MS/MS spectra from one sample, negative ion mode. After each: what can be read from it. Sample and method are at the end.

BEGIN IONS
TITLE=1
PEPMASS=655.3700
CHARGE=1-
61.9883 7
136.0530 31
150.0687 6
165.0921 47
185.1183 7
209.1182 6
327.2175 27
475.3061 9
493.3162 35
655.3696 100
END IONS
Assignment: Ion formula C34H55O12-; adduct and structure open. CE 27.5.
Fragment ions: 655.3696 C34H55O12- precursor | 209.1182 C12H17O3- | 185.1183 C10H17O3- | 165.0921 C10H13O2- | 150.0687 C9H10O2-• | 136.0530 C8H8O2-•

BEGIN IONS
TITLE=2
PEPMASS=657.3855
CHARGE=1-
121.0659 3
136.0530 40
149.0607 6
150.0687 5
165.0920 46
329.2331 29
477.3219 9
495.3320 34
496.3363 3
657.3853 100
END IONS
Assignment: C34H57O12-; most likely C34H58O12 as [M-H]-. No structure assigned. CE 27.5.
Fragment ions: 657.3853 C34H57O12- precursor | 165.0920 C10H13O2- | 150.0687 C9H10O2-• | 149.0607 C9H9O2- | 136.0530 C8H8O2-• | 121.0659 C8H9O-

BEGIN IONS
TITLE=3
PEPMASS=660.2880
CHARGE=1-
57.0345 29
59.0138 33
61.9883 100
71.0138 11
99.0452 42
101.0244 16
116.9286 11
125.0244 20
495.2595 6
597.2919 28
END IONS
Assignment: The ion is best explained as C30H46NO15-. CE 27.5.
Fragment ions: 125.0244 C6H5O3- | 101.0244 C4H5O3- | 99.0452 C5H7O2- | 71.0138 C3H3O2- | 59.0138 C2H3O2- | 57.0345 C3H5O-

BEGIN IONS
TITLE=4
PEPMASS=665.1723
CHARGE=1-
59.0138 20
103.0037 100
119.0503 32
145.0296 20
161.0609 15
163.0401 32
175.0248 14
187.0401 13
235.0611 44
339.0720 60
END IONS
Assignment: Ion formula C30H33O17-; adduct and structure open. CE 27.5.
Fragment ions: 235.0611 C12H11O5- | 187.0401 C11H7O3- | 175.0248 C6H7O6- | 163.0401 C9H7O3- | 161.0609 C10H9O2- | 145.0296 C9H5O2- | 119.0503 C8H7O- | 103.0037 C3H3O4- | 59.0138 C2H3O2-

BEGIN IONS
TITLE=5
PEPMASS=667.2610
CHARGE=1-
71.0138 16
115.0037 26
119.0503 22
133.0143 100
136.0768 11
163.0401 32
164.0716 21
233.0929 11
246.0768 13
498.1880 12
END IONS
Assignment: C32H34F3N8O5- fits the precursor and fragments; [M-H]- of C32H35F3N8O5. Structure not assigned. CE 27.5.
Fragment ions: 163.0401 C9H7O3- | 136.0768 C8H10NO- | 133.0143 C4H5O5- | 119.0503 C8H7O- | 115.0037 C4H3O4- | 71.0138 C3H3O2-

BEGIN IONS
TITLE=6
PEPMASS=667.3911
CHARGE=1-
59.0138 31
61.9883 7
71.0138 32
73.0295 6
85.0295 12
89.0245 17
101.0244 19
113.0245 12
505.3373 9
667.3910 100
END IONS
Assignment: Ion formula C32H59O14-; adduct and structure open. CE 27.5.
Fragment ions: 667.3910 C32H59O14- precursor | 113.0245 C5H5O3- | 101.0244 C4H5O3- | 89.0245 C3H5O3- | 85.0295 C4H5O2- | 73.0295 C3H5O2- | 71.0138 C3H3O2- | 59.0138 C2H3O2-

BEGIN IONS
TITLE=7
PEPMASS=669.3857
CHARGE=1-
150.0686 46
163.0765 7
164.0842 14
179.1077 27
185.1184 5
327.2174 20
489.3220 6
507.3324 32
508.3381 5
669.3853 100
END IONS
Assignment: C35H57O12-; most likely C35H58O12 as [M-H]-. No structure assigned. CE 27.5.
Fragment ions: 669.3853 C35H57O12- precursor | 185.1184 C10H17O3- | 179.1077 C11H15O2- | 164.0842 C10H12O2-• | 163.0765 C10H11O2- | 150.0686 C9H10O2-•

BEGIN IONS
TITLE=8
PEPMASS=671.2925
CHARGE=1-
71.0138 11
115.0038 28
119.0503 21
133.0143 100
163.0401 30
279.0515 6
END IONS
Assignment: Best ion formula, uncertain: C32H47O15-. CE 27.5.
Fragment ions: 279.0515 C13H11O7- | 163.0401 C9H7O3- | 133.0143 C4H5O5- | 119.0503 C8H7O- | 115.0038 C4H3O4- | 71.0138 C3H3O2-

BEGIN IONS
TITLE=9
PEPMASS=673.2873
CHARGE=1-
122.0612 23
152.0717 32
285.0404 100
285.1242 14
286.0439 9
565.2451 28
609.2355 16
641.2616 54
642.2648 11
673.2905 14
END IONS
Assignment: C36H41N4O9-; most likely C36H42N4O9 as [M-H]-. No structure assigned. CE 27.5.
Fragment ions: 673.2905 C36H41N4O9- precursor | 609.2355 C34H33N4O7- | 565.2451 C32H37O9- | 285.0404 C13H7N3O5-• | 152.0717 C8H10NO2- | 122.0612 C7H8NO-

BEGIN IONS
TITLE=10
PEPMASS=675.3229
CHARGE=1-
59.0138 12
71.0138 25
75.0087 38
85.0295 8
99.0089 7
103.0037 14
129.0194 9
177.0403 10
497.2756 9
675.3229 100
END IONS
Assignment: Ion formula C32H51O15-; adduct and structure open. CE 27.5.
Fragment ions: 675.3229 C32H51O15- precursor | 497.2756 C26H41O9- | 177.0403 C6H9O6- | 129.0194 C5H5O4- | 103.0037 C3H3O4- | 99.0089 C4H3O3- | 85.0295 C4H5O2- | 75.0087 C2H3O3- | 71.0138 C3H3O2- | 59.0138 C2H3O2-

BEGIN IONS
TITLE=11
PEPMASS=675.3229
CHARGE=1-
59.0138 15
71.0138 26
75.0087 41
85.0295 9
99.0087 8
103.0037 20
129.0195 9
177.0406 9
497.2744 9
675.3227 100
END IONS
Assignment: Ion formula C32H51O15-; adduct and structure open. CE 27.5.
Fragment ions: 675.3227 C32H51O15- precursor | 177.0406 C6H9O6- | 129.0195 C5H5O4- | 103.0037 C3H3O4- | 99.0087 C4H3O3- | 85.0295 C4H5O2- | 75.0087 C2H3O3- | 71.0138 C3H3O2- | 59.0138 C2H3O2-

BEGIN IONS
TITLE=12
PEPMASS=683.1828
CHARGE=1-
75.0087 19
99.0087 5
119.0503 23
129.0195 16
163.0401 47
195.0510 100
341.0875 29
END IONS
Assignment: Ion formula C30H35O18-; adduct and structure open. CE 27.5.
Fragment ions: 195.0510 C6H11O7- | 163.0401 C9H7O3- | 129.0195 C5H5O4- | 119.0503 C8H7O- | 99.0087 C4H3O3- | 75.0087 C2H3O3-

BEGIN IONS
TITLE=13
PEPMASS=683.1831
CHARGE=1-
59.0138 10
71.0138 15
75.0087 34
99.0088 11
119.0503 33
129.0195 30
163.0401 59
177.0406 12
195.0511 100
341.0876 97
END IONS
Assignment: Ion formula C30H35O18-; adduct and structure open. CE 27.5.
Fragment ions: 195.0511 C6H11O7- | 177.0406 C6H9O6- | 163.0401 C9H7O3- | 129.0195 C5H5O4- | 119.0503 C8H7O- | 99.0088 C4H3O3- | 75.0087 C2H3O3- | 71.0138 C3H3O2- | 59.0138 C2H3O2-

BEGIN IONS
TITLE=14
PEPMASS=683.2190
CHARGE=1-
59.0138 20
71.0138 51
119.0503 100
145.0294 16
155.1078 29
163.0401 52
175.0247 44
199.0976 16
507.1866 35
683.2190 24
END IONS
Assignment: Ion formula C31H39O17-; adduct and structure open. CE 27.5.
Fragment ions: 683.2190 C31H39O17- precursor | 199.0976 C10H15O4- | 175.0247 C6H7O6- | 163.0401 C9H7O3- | 155.1078 C9H15O2- | 145.0294 C9H5O2- | 119.0503 C8H7O- | 71.0138 C3H3O2- | 59.0138 C2H3O2-

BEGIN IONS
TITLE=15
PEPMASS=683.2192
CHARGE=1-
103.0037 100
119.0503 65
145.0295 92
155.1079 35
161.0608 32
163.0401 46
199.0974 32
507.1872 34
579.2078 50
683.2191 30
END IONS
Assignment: C31H39O17-; most likely C31H40O17 as [M-H]-. No structure assigned. CE 27.5.
Fragment ions: 683.2191 C31H39O17- precursor | 507.1872 C25H31O11- | 199.0974 C10H15O4- | 163.0401 C9H7O3- | 161.0608 C10H9O2- | 155.1079 C9H15O2- | 145.0295 C9H5O2- | 119.0503 C8H7O- | 103.0037 C3H3O4-

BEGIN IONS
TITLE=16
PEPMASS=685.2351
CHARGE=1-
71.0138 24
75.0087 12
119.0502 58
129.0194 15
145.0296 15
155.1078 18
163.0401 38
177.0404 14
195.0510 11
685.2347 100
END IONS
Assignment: C31H41O17-; most likely C31H42O17 as [M-H]-. No structure assigned. CE 27.5.
Fragment ions: 685.2347 C31H41O17- precursor | 195.0510 C6H11O7- | 177.0404 C6H9O6- | 163.0401 C9H7O3- | 155.1078 C9H15O2- | 145.0296 C9H5O2- | 129.0194 C5H5O4- | 119.0502 C8H7O- | 75.0087 C2H3O3- | 71.0138 C3H3O2-

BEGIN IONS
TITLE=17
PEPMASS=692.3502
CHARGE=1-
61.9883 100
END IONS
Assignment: Formula only (level 4): ion C32H54NO15-; adduct uncertain. CE 27.5.

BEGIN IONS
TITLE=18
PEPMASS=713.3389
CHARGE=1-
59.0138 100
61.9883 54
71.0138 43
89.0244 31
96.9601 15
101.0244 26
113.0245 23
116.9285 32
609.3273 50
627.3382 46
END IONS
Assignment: Ion formula C35H53O15-; adduct and structure open. CE 27.5.
Fragment ions: 113.0245 C5H5O3- | 101.0244 C4H5O3- | 89.0244 C3H5O3- | 71.0138 C3H3O2- | 59.0138 C2H3O2-

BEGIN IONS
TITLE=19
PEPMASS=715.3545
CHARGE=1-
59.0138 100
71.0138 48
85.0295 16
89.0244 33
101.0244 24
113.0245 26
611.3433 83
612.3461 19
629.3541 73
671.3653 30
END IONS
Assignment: C35H55O15-; most likely C35H56O15 as [M-H]-. No structure assigned. CE 27.5.
Fragment ions: 671.3653 C34H55O13- | 113.0245 C5H5O3- | 101.0244 C4H5O3- | 89.0244 C3H5O3- | 85.0295 C4H5O2- | 71.0138 C3H3O2- | 59.0138 C2H3O2-

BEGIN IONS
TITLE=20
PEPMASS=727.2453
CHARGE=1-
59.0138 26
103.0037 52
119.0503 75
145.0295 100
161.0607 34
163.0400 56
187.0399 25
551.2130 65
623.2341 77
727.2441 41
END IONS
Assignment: C33H43O18-; most likely C33H44O18 as [M-H]-. No structure assigned. CE 27.5.
Fragment ions: 727.2441 C33H43O18- precursor | 187.0399 C11H7O3- | 163.0400 C9H7O3- | 161.0607 C10H9O2- | 145.0295 C9H5O2- | 119.0503 C8H7O- | 103.0037 C3H3O4- | 59.0138 C2H3O2-

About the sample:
Species named by the depositors: Sedum alfredii
Acquired on: Q Exactive
Dataset: Reference metabolome of Sedum alfredii, several tissues, redundant spectra removed
